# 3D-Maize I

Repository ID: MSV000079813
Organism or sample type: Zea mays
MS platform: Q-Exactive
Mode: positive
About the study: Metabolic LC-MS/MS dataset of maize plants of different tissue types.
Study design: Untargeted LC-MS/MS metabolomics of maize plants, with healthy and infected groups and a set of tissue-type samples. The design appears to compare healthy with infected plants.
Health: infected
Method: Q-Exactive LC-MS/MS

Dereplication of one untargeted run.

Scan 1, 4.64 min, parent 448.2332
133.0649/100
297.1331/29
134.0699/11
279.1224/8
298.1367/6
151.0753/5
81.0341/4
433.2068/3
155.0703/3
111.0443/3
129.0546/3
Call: Main product ions: 297.1331 C15H21O6+, 133.0649 C9H9O+. Ion C24H34NO7+, likely [M+NH4]+ of C24H30O7; structure open. Class: Benzene and substituted derivatives.

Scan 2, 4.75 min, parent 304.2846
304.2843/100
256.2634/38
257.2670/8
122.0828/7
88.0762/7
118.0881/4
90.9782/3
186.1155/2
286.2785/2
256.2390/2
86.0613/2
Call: Ion formula C17H38NO3+; adduct and structure open.

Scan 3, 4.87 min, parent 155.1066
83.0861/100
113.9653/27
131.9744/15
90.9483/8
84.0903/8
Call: Ion formula C9H15O2+; adduct and structure open.
Ranked candidates for C9H14O2 [M+H]+: [(E)-hex-3-enyl] prop-2-enoate, C=CC(=O)OCCC=CCC: 0.21; none of these: 0.79

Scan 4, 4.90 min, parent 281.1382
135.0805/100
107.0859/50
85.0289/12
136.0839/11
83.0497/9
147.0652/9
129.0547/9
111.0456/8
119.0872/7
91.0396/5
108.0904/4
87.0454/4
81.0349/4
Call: Ion formula C15H21O5+; adduct and structure open.
Ranked candidates for C15H22O6 [M+H-H2O]+: Cc1ccc(C2OC(CO)C(O)C(C(O)CO)O2)cc1C: 0.09; Cc1ccc(C2OCC(O)C(C(O)C(O)CO)O2)c(C)c1: 0.05; none of these: 0.86

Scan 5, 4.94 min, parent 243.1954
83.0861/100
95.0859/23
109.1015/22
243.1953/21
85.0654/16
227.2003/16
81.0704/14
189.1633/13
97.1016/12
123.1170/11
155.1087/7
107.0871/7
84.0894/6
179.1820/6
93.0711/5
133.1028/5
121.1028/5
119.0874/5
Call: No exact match. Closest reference: Brassylic acid, O=C(O)CCCCCCCCCCCC(=O)O ([M+H-H2O]+ 227.1642), shifted by +16.0313 (+CH4). Ion formula C14H27O3+. The link is tentative.

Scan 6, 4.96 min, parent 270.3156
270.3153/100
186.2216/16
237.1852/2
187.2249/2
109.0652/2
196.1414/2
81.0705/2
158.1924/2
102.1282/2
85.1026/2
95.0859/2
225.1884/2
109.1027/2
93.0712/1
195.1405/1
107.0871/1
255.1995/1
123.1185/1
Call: Ion formula C18H40N+; adduct and structure open. Class: Organonitrogen compounds.

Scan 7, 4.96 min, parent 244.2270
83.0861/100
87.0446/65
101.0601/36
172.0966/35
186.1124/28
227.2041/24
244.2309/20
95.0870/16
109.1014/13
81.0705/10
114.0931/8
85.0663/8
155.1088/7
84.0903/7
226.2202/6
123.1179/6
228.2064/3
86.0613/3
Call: Assigned ions: 123.1179 C9H15+, 109.1014 C8H13+, 101.0601 C5H9O2+, 87.0446 C4H7O2+, 83.0861 C6H11+, 81.0705 C6H9+. Ion formula C14H30NO2+; adduct and structure open.

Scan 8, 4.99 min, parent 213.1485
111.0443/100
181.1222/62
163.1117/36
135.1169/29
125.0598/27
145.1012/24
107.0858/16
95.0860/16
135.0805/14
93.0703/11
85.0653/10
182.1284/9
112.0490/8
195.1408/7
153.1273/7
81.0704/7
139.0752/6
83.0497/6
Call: Ion formula C12H21O3+; adduct and structure open.

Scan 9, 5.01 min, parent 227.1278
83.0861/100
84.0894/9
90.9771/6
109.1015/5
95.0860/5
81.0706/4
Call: Ion formula C12H19O4+; adduct and structure open. Possibly formed in the source.

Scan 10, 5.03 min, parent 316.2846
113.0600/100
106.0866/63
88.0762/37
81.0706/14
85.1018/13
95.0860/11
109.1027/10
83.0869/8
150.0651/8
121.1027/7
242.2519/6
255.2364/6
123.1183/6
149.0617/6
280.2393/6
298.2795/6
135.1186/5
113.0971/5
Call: Ion formula C18H38NO3+; adduct and structure open.

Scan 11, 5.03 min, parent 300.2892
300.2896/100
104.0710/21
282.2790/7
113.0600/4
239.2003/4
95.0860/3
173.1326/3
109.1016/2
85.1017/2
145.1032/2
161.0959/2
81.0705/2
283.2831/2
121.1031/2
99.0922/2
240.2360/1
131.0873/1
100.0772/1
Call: Ion formula C18H38NO2+; adduct and structure open.

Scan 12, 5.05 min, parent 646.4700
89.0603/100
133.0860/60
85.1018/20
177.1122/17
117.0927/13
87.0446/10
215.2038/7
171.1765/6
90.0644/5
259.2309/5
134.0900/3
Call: Ion C31H68NO12+, likely [M+NH4]+ of C31H64O12; structure open. Class: Organooxygen compounds.
Ranked candidates for C31H64O12 [M+NH4]+: CCCCCCCCCOCCOCCOCCOCCOCCOCCOCCOCCOCCOCCOCCO: 0.45; none of these: 0.55

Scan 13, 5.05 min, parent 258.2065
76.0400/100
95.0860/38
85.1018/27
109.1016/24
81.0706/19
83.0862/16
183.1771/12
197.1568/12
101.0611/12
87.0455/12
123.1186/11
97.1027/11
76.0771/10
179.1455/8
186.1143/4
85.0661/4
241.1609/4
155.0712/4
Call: N-Lauroylglycine, CCCCCCCCCCCC(=O)NCC(=O)O or a close isomer (C14H27NO3, [M+H]+). Class: Carboxylic acids and derivatives.
Ranked candidates for C14H27NO3 [M+H]+: N-Lauroylglycine, CCCCCCCCCCCC(=O)NCC(=O)O: 0.13; none of these: 0.87

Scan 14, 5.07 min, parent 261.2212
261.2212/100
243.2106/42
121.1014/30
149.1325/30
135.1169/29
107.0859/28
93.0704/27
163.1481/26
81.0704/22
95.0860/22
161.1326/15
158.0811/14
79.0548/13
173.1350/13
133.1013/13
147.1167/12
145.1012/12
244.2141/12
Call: Ion formula C18H29O+; adduct and structure open. Class: Fatty Acyls.

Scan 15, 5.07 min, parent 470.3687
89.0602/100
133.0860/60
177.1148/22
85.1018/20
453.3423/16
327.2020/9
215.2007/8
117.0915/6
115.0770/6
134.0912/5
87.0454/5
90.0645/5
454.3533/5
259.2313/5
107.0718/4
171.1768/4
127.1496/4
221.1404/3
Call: Fragments: 133.0860 C6H13O3+, 89.0602 C4H9O2+. Ion formula C23H52NO8+; adduct and structure open. Class: Organooxygen compounds.

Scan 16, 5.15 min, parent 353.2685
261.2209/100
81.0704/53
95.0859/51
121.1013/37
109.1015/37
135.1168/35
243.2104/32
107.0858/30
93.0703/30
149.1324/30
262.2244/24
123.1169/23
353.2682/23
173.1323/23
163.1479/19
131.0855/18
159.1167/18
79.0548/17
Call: Main product ions: 261.2209 C18H29O+, 95.0859 C7H11+, 81.0704 C6H9+. Ion formula C21H37O4+; adduct and structure open. Class: Fatty Acyls.

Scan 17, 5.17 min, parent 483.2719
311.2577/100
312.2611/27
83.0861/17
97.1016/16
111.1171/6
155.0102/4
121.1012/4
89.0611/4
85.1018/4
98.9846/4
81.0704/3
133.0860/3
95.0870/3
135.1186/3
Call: Assigned ions: 311.2577 C19H35O3+, 97.1016 C7H13+, 83.0861 C6H11+. Ion C22H44O9P+, likely [M+H]+ of C22H43O9P; structure open. Class: Glycerophospholipids.

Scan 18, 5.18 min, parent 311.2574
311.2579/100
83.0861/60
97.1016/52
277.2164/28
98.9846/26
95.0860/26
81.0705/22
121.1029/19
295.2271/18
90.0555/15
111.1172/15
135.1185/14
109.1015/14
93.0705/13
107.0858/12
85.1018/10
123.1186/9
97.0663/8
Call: Ion formula C19H35O3+; adduct and structure open. Class: Glycerolipids. Possibly formed in the source.

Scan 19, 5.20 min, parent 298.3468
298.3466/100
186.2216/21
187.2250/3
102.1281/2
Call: Assigned ions: 186.2216 C12H28N+, 102.1281 C6H16N+. Ion formula C20H44N+; adduct and structure open. Class: Organonitrogen compounds.

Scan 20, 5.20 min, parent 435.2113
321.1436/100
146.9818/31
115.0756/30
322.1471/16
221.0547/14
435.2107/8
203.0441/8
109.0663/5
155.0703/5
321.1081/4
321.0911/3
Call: Ion C18H37NaO8P+, likely [M+Na]+ of C18H37O8P; structure open. Class: Organic phosphoric acids and derivatives.
Ranked candidates for C18H37O8P [M+Na]+: bis(2-butoxyethyl) 2-(4-oxobutoxy)ethyl phosphate, CCCCOCCOP(=O)(OCCOCCCC)OCCOCCCC=O: 0.11; CCCCOCCOP(=O)(OCCOCCCC)OCCOC(=O)CCC (in silico): 0.08; CCCCOCCOP(=O)(OCCOCCCC)OCCOC(=O)C(C)C (in silico): 0.03; none of these: 0.78
